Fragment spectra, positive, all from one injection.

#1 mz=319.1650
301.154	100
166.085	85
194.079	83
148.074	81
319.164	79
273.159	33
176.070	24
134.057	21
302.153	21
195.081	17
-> Ion C17H23N2O4+, likely [M+H]+ of C17H22N2O4; structure open. Eluted at 226 s.
Peak assignments: 319.164 = C17H23N2O4+ precursor; 301.154 = C17H21N2O3+ loss of H2O; 273.159 = C16H21N2O2+ loss of CH2O2; 194.079 = C10H12NO3+; 176.070 = C10H10NO2+; 166.085 = C9H12NO2+; 148.074 = C9H10NO+

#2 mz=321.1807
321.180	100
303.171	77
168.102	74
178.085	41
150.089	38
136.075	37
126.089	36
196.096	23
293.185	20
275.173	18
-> Ion C17H25N2O4+, likely [M+H]+ of C17H24N2O4; structure open. Eluted at 228 s.
Peak assignments: 321.180 = C17H25N2O4+ precursor; 303.171 = C17H23N2O3+ loss of H2O; 293.185 = C16H25N2O3+ loss of CO; 275.173 = C16H23N2O2+ loss of CH2O2; 196.096 = C10H14NO3+; 178.085 = C10H12NO2+; 168.102 = C9H14NO2+; 136.075 = C8H10NO+

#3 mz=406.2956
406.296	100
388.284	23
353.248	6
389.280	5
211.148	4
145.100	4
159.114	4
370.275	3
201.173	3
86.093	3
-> Composition C24H40NO4+; not identified further. Eluted at 233 s.
Peak assignments: 406.296 = C24H40NO4+ precursor; 388.284 = C24H38NO3+ loss of H2O; 353.248 = C24H33O2+ loss of 2 H2O + NH3; 211.148 = C16H19+; 145.100 = C11H13+
Possible structures for C24H39NO4 [M+H]+ (probability): CC(CCC(=O)O)C1CCC2C3C(O)CC4CC(N)CCC4(C)C3CC(=O)C12C, p=10%; CC(CCC(=O)O)C1CCC2C3NC(=O)CC4CC(O)CCC4(C)C3CCC12C, p=7%; CC(CCC(=O)O)C1(N)CCC2C3C(=O)CC4CC(O)CCC4(C)C3CCC21C, p=5%; CC(CCC(=O)O)C1CCC2C3C(=NO)CC4CC(O)CCC4(C)C3CCC12C, p=3%; not listed, p=75%

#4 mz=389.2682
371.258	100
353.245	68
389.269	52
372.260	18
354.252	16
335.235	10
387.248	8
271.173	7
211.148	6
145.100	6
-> Composition C24H37O4+; not identified further. Likely class: Steroids and steroid derivatives. Eluted at 255 s.
Peak assignments: 389.269 = C24H37O4+ precursor; 371.258 = C24H35O3+ loss of H2O; 354.252 = C24H34O2+•; 353.245 = C24H33O2+ loss of 2 H2O; 335.235 = C24H31O+ loss of 3 H2O; 211.148 = C16H19+; 145.100 = C11H13+

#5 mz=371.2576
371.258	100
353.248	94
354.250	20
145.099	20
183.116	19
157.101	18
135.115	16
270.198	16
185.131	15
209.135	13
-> Ion formula probably C24H35O3+. Likely class: Steroids and steroid derivatives. May be an in-source fragment. Eluted at 256 s.
Peak assignments: 371.258 = C24H35O3+ precursor; 353.248 = C24H33O2+ loss of H2O; 270.198 = C19H26O+•; 185.131 = C14H17+; 183.116 = C14H15+; 157.101 = C12H13+; 145.099 = C11H13+; 135.115 = C10H15+

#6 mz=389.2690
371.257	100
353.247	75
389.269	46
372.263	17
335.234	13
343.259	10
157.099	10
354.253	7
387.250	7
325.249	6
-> Composition C24H37O4+; not identified further. Likely class: Steroids and steroid derivatives. Eluted at 257 s.
Peak assignments: 389.269 = C24H37O4+ precursor; 371.257 = C24H35O3+ loss of H2O; 353.247 = C24H33O2+ loss of 2 H2O; 343.259 = C23H35O2+ loss of CH2O2; 335.234 = C24H31O+ loss of 3 H2O; 325.249 = C23H33O+ loss of CH2O2 + H2O

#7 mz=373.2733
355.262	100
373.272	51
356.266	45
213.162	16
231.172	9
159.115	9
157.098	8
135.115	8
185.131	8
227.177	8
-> cholic acid, CC(CCC(=O)O)C1CCC2C3C(O)CC4CC(O)CCC4(C)C3CC(O)C12C or a close isomer (C24H40O5, [M+H-2H2O]+). Likely class: Steroids and steroid derivatives. Eluted at 266 s.
Peak assignments: 373.272 = C24H37O3+ precursor; 355.262 = C24H35O2+ loss of H2O; 231.172 = C16H23O+; 227.177 = C17H23+; 213.162 = C16H21+; 185.131 = C14H17+; 159.115 = C12H15+
Possible structures for C24H40O5 [M+H-2H2O]+ (probability): cholic acid, CC(CCC(=O)O)C1CCC2C3C(O)CC4CC(O)CCC4(C)C3CC(O)C12C, p=17%; CC(CCC(=O)O)C1CC2C3C(O)CC4CC(O)CCC4(C)C3CC(O)C2(C)C1, p=6%; avicholic acid, CC(CCC(=O)O)C1C(O)CC2C3C(O)CC4CC(O)CCC4(C)C3CCC21C, p=4%; 6a,12a-Dihydroxylithocholic acid, CC(CCC(=O)O)C1CCC2C3CC(O)C4CC(O)CCC4(C)C3CC(O)C12C, p=4%; not listed, p=69%

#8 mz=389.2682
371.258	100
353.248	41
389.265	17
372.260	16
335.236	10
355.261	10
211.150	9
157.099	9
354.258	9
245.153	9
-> Composition C24H37O4+; not identified further. Likely class: Steroids and steroid derivatives. May be an in-source fragment. Eluted at 280 s.
Peak assignments: 389.265 = C24H37O4+ precursor; 371.258 = C24H35O3+ loss of H2O; 353.248 = C24H33O2+ loss of 2 H2O; 335.236 = C24H31O+ loss of 3 H2O; 245.153 = C16H21O2+

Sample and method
Sample origin: Mus musculus
Instrument: maXis
Preparation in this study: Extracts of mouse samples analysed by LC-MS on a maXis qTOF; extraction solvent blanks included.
Model: MUP-uPA
Genotype: Iga knockout
Data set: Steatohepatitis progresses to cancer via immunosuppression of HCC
Keywords: HCC, NAFLD, NASH
